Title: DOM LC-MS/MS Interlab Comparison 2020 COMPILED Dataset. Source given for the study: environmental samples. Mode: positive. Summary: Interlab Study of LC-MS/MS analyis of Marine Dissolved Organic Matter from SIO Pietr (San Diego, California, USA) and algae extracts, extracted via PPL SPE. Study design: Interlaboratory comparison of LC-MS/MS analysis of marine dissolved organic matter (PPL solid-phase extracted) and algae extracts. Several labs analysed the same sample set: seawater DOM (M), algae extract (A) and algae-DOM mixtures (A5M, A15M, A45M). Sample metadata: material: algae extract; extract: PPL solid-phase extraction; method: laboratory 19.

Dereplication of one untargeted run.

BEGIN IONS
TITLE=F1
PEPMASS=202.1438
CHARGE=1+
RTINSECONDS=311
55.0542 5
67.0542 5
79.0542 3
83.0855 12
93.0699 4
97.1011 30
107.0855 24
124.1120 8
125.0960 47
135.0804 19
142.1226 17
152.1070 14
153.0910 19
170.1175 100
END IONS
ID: Composition C10H20NO3+; not identified further.
Assigned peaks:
170.1175: C9H16NO2+
153.0910: C9H13O2+
152.1070: C9H14NO+
142.1226: C8H16NO+
135.0804: C9H11O+
124.1120: C8H14N+
107.0855: C8H11+
97.1011: C7H13+
93.0699: C7H9+
83.0855: C6H11+
67.0542: C5H7+
55.0542: C4H7+

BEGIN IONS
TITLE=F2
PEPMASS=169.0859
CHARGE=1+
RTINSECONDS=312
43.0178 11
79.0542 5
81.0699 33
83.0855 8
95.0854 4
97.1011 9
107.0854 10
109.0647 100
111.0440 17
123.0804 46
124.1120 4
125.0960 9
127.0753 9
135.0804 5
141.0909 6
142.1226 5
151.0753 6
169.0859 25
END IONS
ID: Composition C9H13O3+; not identified further.
Assigned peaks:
169.0859: C9H13O3+ (precursor)
151.0753: C9H11O2+
141.0909: C8H13O2+
127.0753: C7H11O2+
111.0440: C6H7O2+
109.0647: C7H9O+
107.0854: C8H11+
97.1011: C7H13+
95.0854: C7H11+
83.0855: C6H11+
81.0699: C6H9+
79.0542: C6H7+
43.0178: C2H3O+

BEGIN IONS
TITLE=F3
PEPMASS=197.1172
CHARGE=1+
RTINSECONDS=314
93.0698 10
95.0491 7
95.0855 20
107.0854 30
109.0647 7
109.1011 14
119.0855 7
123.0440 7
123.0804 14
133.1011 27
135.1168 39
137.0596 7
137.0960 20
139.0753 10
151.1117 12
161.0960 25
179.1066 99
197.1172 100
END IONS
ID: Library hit: Loliolide; C11H16O3; [M+H]+; CC1(C)CC(O)CC2(C)OC(=O)C=C12.
Assigned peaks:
197.1172: C11H17O3+ (precursor)
179.1066: C11H15O2+
161.0960: C11H13O+
151.1117: C10H15O+
137.0596: C8H9O2+
135.1168: C10H15+
133.1011: C10H13+
123.0440: C7H7O2+
119.0855: C9H11+
109.1011: C8H13+
109.0647: C7H9O+
107.0854: C8H11+
95.0855: C7H11+
95.0491: C6H7O+
93.0698: C7H9+

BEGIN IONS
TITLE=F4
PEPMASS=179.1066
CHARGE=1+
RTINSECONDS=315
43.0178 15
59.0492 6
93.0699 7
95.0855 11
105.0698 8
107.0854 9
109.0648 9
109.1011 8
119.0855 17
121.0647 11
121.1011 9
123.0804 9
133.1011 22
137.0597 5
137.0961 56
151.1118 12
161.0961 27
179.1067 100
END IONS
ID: Composition C11H15O2+; not identified further.
Assigned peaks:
179.1067: C11H15O2+ (precursor)
161.0961: C11H13O+
151.1118: C10H15O+
137.0597: C8H9O2+
133.1011: C10H13+
121.0647: C8H9O+
119.0855: C9H11+
109.1011: C8H13+
109.0648: C7H9O+
107.0854: C8H11+
105.0698: C8H9+
95.0855: C7H11+
93.0699: C7H9+
59.0492: C3H7O+
43.0178: C2H3O+

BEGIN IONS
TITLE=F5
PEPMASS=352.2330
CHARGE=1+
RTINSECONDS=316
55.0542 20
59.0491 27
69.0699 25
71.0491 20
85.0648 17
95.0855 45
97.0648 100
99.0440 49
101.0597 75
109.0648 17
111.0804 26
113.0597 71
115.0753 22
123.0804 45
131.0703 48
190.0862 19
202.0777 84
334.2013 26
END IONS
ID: Ion C16H34NO7+, likely [M+NH4]+ of C16H30O7; structure open. Class: Organooxygen compounds.
Assigned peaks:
190.0862: C11H12NO2+
131.0703: C6H11O3+
115.0753: C6H11O2+
113.0597: C6H9O2+
111.0804: C7H11O+
109.0648: C7H9O+
101.0597: C5H9O2+
99.0440: C5H7O2+
97.0648: C6H9O+
95.0855: C7H11+
85.0648: C5H9O+
71.0491: C4H7O+
69.0699: C5H9+
59.0491: C3H7O+
55.0542: C4H7+

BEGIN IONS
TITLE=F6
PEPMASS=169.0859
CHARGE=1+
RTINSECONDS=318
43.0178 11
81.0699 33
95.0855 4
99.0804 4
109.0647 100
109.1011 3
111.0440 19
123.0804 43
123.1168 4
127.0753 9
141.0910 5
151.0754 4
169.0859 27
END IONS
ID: Composition C9H13O3+; not identified further.
Assigned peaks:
169.0859: C9H13O3+ (precursor)
151.0754: C9H11O2+
141.0910: C8H13O2+
127.0753: C7H11O2+
111.0440: C6H7O2+
109.0647: C7H9O+
99.0804: C6H11O+
95.0855: C7H11+
81.0699: C6H9+
43.0178: C2H3O+

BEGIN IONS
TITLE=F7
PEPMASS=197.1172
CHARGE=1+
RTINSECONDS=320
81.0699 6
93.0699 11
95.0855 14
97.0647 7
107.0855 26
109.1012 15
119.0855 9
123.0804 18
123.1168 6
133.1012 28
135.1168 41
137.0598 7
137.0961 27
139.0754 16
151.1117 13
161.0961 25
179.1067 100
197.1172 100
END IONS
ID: Tentative: Loliolide (C11H16O3, [M+H]+), CC1(C)CC(O)CC2(C)OC(=O)C=C12, or a close isomer.
Assigned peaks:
197.1172: C11H17O3+ (precursor)
179.1067: C11H15O2+
161.0961: C11H13O+
151.1117: C10H15O+
137.0598: C8H9O2+
135.1168: C10H15+
133.1012: C10H13+
119.0855: C9H11+
109.1012: C8H13+
107.0855: C8H11+
95.0855: C7H11+
93.0699: C7H9+
81.0699: C6H9+

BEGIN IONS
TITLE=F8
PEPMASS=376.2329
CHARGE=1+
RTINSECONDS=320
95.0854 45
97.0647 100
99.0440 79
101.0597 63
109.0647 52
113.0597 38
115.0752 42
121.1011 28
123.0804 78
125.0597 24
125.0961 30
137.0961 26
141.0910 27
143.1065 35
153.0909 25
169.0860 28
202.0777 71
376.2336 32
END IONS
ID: Composition C18H34NO7+; not identified further.
Assigned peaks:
376.2336: C18H34NO7+ (precursor)
169.0860: C9H13O3+
153.0909: C9H13O2+
143.1065: C8H15O2+
141.0910: C8H13O2+
125.0597: C7H9O2+
115.0752: C6H11O2+
113.0597: C6H9O2+
109.0647: C7H9O+
101.0597: C5H9O2+
99.0440: C5H7O2+
97.0647: C6H9O+
95.0854: C7H11+

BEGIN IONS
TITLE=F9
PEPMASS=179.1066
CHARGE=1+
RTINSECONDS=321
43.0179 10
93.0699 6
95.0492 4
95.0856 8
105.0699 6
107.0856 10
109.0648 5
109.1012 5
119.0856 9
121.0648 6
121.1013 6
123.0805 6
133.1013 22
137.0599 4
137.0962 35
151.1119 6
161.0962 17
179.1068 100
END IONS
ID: Composition C11H15O2+; not identified further.
Assigned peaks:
179.1068: C11H15O2+ (precursor)
161.0962: C11H13O+
151.1119: C10H15O+
137.0599: C8H9O2+
133.1013: C10H13+
121.0648: C8H9O+
119.0856: C9H11+
109.1012: C8H13+
109.0648: C7H9O+
107.0856: C8H11+
105.0699: C8H9+
95.0856: C7H11+
95.0492: C6H7O+
93.0699: C7H9+
43.0179: C2H3O+

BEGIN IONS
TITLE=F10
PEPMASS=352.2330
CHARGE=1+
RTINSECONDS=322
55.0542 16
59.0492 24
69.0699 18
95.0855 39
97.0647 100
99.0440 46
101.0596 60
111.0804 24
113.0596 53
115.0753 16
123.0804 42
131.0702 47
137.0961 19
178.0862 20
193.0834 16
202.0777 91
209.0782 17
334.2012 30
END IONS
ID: Composition C16H34NO7+; not identified further.
Assigned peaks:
178.0862: C10H12NO2+
131.0702: C6H11O3+
115.0753: C6H11O2+
113.0596: C6H9O2+
111.0804: C7H11O+
101.0596: C5H9O2+
99.0440: C5H7O2+
97.0647: C6H9O+
95.0855: C7H11+
69.0699: C5H9+
59.0492: C3H7O+
55.0542: C4H7+

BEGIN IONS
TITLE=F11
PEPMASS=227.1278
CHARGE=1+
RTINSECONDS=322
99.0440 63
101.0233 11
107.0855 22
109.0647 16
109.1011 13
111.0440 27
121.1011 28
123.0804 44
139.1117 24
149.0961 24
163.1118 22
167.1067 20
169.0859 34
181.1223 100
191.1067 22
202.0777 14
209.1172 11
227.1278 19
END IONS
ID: Ion C12H19O4+, likely [M+H]+ of C12H18O4; structure open.
Assigned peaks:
227.1278: C12H19O4+ (precursor)
209.1172: C12H17O3+
191.1067: C12H15O2+
181.1223: C11H17O2+
169.0859: C9H13O3+
167.1067: C10H15O2+
163.1118: C11H15O+
149.0961: C10H13O+
139.1117: C9H15O+
111.0440: C6H7O2+
109.1011: C8H13+
109.0647: C7H9O+
107.0855: C8H11+
101.0233: C4H5O3+
99.0440: C5H7O2+

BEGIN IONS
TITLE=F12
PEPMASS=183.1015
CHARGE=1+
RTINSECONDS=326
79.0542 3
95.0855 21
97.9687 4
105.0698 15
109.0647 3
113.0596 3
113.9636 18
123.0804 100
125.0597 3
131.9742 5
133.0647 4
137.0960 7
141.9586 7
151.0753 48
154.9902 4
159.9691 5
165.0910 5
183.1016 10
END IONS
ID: Composition C10H15O3+; not identified further.
Assigned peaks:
183.1016: C10H15O3+ (precursor)
165.0910: C10H13O2+
151.0753: C9H11O2+
105.0698: C8H9+
95.0855: C7H11+
